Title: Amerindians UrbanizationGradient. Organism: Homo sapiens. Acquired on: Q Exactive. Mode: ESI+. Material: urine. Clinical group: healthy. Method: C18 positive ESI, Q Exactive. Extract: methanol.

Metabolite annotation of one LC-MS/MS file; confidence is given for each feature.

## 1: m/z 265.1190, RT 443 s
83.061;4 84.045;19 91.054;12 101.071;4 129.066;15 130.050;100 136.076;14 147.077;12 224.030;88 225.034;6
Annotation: Fragments: 130.050 C5H8NO3+, 84.045 C4H6NO+. Best structure, with high confidence: Phenylacetylglutamine, NC(=O)CCC(NC(=O)Cc1ccccc1)C(=O)O (C13H16N2O4, [M+H]+). Class: Carboxylic acids and derivatives. Estimated probability 1.00.
Possible structures for C13H16N2O4 [M+H]+ (probability): Phenylacetylglutamine, NC(=O)CCC(NC(=O)Cc1ccccc1)C(=O)O, p=1.00; other, p=0.00

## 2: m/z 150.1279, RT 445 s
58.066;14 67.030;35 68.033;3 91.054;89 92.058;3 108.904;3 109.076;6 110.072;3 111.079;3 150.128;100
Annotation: Fragments: 91.054 C7H7+, 58.066 C3H8N+. The ion is C10H16N+. Class: Benzene and substituted derivatives. Estimated probability 1.00.

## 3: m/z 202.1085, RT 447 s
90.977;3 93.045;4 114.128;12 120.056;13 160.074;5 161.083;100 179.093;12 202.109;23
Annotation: Fragment formulas: 161.083 C8H9N4+, 120.056 C6H6N3+. The ion is C10H12N5+. Estimated probability 1.00.

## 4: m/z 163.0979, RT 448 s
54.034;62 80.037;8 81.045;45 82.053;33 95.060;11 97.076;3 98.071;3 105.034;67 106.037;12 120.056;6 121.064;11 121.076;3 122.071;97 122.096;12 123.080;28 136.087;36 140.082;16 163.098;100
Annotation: Assigned ions: 122.071 C6H8N3+, 81.045 C4H5N2+, 54.034 C3H4N+. The ion is C8H11N4+. Estimated probability 0.97.

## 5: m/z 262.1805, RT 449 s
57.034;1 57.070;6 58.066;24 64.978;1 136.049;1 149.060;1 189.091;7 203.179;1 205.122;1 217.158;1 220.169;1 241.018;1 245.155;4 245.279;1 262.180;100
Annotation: Main product ions: 245.155 C16H21O2+, 220.169 C14H22NO+, 217.158 C15H21O+, 189.091 C12H13O2+, 58.066 C3H8N+, 57.070 C4H9+. The ion is C16H24NO2+. Estimated probability 1.00.

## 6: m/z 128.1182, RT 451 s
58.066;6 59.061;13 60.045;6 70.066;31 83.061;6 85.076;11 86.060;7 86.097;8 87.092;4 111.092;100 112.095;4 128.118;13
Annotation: Assigned ions: 111.092 C6H11N2+, 70.066 C4H8N+. The ion is C6H14N3+. Estimated probability 1.00.
Possible structures for C6H13N3 [M+H]+ (probability): 2-(2-methyl-4,5-dihydroimidazol-1-yl)ethanamine, CC1=NCCN1CCN, p=0.10; other, p=0.90

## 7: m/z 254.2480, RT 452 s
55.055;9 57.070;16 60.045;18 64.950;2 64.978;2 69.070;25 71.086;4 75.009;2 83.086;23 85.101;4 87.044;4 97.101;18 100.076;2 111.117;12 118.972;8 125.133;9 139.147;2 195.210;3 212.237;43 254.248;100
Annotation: Main product ions: 212.237 C14H30N+, 69.070 C5H9+. Ion C16H32NO+, likely [M+H]+ of C16H31NO; structure open. Estimated probability 0.81.

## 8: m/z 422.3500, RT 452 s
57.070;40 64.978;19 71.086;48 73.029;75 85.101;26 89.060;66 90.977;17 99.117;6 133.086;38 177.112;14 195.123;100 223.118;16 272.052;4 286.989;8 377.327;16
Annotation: Fragments: 195.123 C8H19O5+, 73.029 C3H5O2+. Ion C22H48NO6+, likely [M+NH4]+ of C22H44O6; structure open. Class: Carboxylic acids and derivatives. Estimated probability 0.93.
Possible structures for C22H44O6 [M+NH4]+ (probability): CCCCCCCCCCCCCOCCOCCOCCOCCOC=O (in silico), p=0.20; other, p=0.80

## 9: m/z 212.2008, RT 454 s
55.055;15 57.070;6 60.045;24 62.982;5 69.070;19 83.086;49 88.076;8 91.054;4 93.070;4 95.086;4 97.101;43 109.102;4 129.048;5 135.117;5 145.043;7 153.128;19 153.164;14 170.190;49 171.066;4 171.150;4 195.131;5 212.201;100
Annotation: Peaks explained: 170.190 C11H24N+, 153.128 C10H17O+, 97.101 C7H13+, 83.086 C6H11+, 69.070 C5H9+, 60.045 C2H6NO+. The ion is C13H26NO+. Estimated probability 1.00.

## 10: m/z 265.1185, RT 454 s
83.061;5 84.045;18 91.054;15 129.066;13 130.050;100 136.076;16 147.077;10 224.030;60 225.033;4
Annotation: Assigned ions: 136.076 C8H10NO+, 130.050 C5H8NO3+, 91.054 C7H7+, 84.045 C4H6NO+. Best structure, with high confidence: Phenylacetylglutamine, NC(=O)CCC(NC(=O)Cc1ccccc1)C(=O)O (C13H16N2O4, [M+H]+). Estimated probability 1.00.
Possible structures for C13H16N2O4 [M+H]+ (probability): Phenylacetylglutamine, NC(=O)CCC(NC(=O)Cc1ccccc1)C(=O)O, p=1.00; other, p=0.00

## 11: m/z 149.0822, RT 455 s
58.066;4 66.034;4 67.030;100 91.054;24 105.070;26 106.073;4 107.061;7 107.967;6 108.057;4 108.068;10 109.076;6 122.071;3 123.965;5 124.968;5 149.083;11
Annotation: The ion is C7H9N4+. Estimated probability 1.00.
Possible structures for C7H8N4 [M+H]+ (probability): (2,6-dimethylpyrimidin-4-yl)cyanamide, Cc1cc(NC#N)nc(C)n1, p=0.44; (4,6-Dimethylpyrimidin-2-yl)cyanamide, Cc1cc(C)nc(NC#N)n1, p=0.12; 5,7-dimethyl-[1,2,4]triazolo[1,5-a]pyrimidine, Cc1cc(C)n2ncnc2n1, p=0.09; other, p=0.35

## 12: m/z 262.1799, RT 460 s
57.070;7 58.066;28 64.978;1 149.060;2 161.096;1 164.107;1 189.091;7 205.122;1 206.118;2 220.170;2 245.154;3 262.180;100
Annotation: Peaks explained: 58.066 C3H8N+, 57.070 C4H9+. The ion is C16H24NO2+. Estimated probability 1.00.

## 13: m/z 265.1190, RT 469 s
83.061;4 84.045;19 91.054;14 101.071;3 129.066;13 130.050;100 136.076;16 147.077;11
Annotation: Main product ions: 130.050 C5H8NO3+, 84.045 C4H6NO+. Neutral formula C13H16N2O4 ([M+H]+); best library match Phenylacetylglutamine, SMILES NC(=O)CCC(NC(=O)Cc1ccccc1)C(=O)O. A positional isomer or stereoisomer could give the same spectrum. Class: Organic acids and derivatives > Carboxylic acids and derivatives.

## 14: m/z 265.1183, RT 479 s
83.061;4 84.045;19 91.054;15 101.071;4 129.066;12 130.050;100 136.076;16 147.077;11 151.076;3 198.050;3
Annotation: Neutral formula C13H16N2O4 ([M+H]+); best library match Phenylacetylglutamine, SMILES NC(=O)CCC(NC(=O)Cc1ccccc1)C(=O)O.

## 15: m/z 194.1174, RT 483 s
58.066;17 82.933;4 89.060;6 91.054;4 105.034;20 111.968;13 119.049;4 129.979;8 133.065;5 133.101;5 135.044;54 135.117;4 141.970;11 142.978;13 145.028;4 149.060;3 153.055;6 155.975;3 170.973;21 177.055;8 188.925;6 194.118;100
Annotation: Fragment formulas: 135.044 C8H7O2+, 105.034 C7H5O+, 58.066 C3H8N+. The ion is C11H16NO2+. Estimated probability 0.99.
Possible structures (probability): 4-[2-(methylamino)propyl]benzoic acid, CNC(C)Cc1ccc(C(=O)O)cc1 as [M+H]+, p=0.06; 3,4-Methylenedioxy-N-methylamphetamine (MDMA), CNC(C)Cc1ccc2c(c1)OCO2 as [M+H]+, p=0.06; (4-carboxyphenyl)methyl-trimethylazanium, C[N+](C)(C)Cc1ccc(C(=O)O)cc1 as [M]+, p=0.05; other, p=0.83

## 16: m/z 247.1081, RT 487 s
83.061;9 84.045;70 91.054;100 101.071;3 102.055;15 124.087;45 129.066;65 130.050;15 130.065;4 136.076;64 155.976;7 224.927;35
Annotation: Diagnostic: 91.054 benzyl/tropylium. Level 3: C13H14N2O3 | [M+H]+ | Antineoplaston A10 or isomer | O=C1CCC(NC(=O)Cc2ccccc2)C(=O)N1

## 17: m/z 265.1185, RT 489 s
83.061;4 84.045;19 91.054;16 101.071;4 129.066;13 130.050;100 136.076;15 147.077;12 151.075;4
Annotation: Fragment formulas: 147.077 C5H11N2O3+, 136.076 C8H10NO+, 130.050 C5H8NO3+, 129.066 C5H9N2O2+, 91.054 C7H7+, 84.045 C4H6NO+. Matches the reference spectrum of Phenylacetylglutamine. Formula C13H16N2O4, ion [M+H]+, structure NC(=O)CCC(NC(=O)Cc1ccccc1)C(=O)O. Compound class: Carboxylic acids and derivatives.

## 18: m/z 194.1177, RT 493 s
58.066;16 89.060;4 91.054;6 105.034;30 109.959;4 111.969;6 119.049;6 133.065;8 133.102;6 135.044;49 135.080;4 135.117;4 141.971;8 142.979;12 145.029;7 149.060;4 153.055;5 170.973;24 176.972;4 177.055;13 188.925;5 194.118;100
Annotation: Peaks explained: 135.044 C8H7O2+, 133.065 C9H9O+, 105.034 C7H5O+, 58.066 C3H8N+. The ion is C11H16NO2+. Estimated probability 0.99.
Possible structures (probability): 4-[2-(methylamino)propyl]benzoic acid, CNC(C)Cc1ccc(C(=O)O)cc1 as [M+H]+, p=0.06; 3,4-Methylenedioxy-N-methylamphetamine (MDMA), CNC(C)Cc1ccc2c(c1)OCO2 as [M+H]+, p=0.06; (4-carboxyphenyl)methyl-trimethylazanium, C[N+](C)(C)Cc1ccc(C(=O)O)cc1 as [M]+, p=0.05; other, p=0.83

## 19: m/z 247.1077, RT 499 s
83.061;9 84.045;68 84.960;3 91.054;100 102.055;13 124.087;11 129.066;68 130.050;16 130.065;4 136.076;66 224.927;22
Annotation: Peaks explained: 136.076 C8H10NO+, 129.066 C5H9N2O2+, 91.054 C7H7+, 84.045 C4H6NO+, 83.061 C4H7N2+. Neutral formula C13H14N2O3 ([M+H]+); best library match Antineoplaston A10, SMILES c1cccc(CC(=O)NC2CCC(=O)NC2=O)c1. (Carboxylic acids and derivatives)

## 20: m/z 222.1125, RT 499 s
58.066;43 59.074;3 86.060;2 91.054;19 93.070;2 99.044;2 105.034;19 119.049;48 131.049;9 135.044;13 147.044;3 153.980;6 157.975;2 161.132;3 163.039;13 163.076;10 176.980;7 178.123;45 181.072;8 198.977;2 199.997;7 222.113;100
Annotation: Main product ions: 178.123 C11H16NO+, 163.039 C9H7O3+, 119.049 C8H7O+, 105.034 C7H5O+, 91.054 C7H7+, 58.066 C3H8N+. The ion is C12H16NO3+. Estimated probability 1.00.
Possible structures for C12H16NO3 [M]+ (probability): C[N+](C)(C)CC(=O)c1ccc(C(=O)O)cc1 (in silico), p=0.10; C[N+](C)(C)C(C(=O)O)C(=O)c1ccccc1 (in silico), p=0.10; other, p=0.80

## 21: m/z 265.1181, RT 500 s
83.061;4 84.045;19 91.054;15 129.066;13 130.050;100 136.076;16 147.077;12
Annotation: Neutral losses: C5H7NO3 (pyroglutamic acid) to 136.076. Neutral formula C13H16N2O4 ([M+H]+); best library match Phenylacetylglutamine, SMILES NC(=O)CCC(NC(=O)Cc1ccccc1)C(=O)O.

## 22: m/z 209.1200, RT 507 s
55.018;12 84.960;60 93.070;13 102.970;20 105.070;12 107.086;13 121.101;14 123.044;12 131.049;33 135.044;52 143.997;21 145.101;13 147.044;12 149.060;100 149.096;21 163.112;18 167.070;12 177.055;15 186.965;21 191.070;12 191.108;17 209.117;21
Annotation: Main product ions: 149.060 C9H9O2+, 135.044 C8H7O2+, 131.049 C9H7O+. The ion is C12H17O3+. Estimated probability 0.92.

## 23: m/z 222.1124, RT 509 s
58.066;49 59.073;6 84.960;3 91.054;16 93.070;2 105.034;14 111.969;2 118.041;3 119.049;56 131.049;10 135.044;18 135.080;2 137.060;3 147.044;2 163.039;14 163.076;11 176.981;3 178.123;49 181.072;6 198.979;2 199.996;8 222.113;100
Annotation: Fragment formulas: 178.123 C11H16NO+, 119.049 C8H7O+. The ion is C12H16NO3+. Estimated probability 1.00.
Possible structures for C12H16NO3 [M]+ (probability): C[N+](C)(C)CC(=O)c1ccc(C(=O)O)cc1 (in silico), p=0.10; C[N+](C)(C)C(C(=O)O)C(=O)c1ccccc1 (in silico), p=0.10; other, p=0.80

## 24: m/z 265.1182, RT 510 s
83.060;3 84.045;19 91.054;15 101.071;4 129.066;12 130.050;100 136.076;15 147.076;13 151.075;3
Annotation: Main product ions: 147.076 C5H11N2O3+, 136.076 C8H10NO+, 130.050 C5H8NO3+, 129.066 C5H9N2O2+, 91.054 C7H7+, 84.045 C4H6NO+. Putatively Phenylacetylglutamine (C13H16N2O4, [M+H]+): NC(=O)CCC(NC(=O)Cc1ccccc1)C(=O)O A positional isomer or stereoisomer could give the same spectrum. (Organic acids and derivatives / Carboxylic acids and derivatives)

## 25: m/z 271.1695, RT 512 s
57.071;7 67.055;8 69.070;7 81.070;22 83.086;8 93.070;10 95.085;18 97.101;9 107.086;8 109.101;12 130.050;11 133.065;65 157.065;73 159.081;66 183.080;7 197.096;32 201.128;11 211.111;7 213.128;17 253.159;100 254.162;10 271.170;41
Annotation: Main product ions: 253.159 C18H21O+, 197.096 C14H13O+, 159.081 C11H11O+, 157.065 C11H9O+, 133.065 C9H9O+, 81.070 C6H9+. [M+H]+ of Estrone (C18H22O2); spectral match. CC12CCC3c4ccc(O)cc4CCC3C1CCC2=O No standard was run, so an isomer is possible.
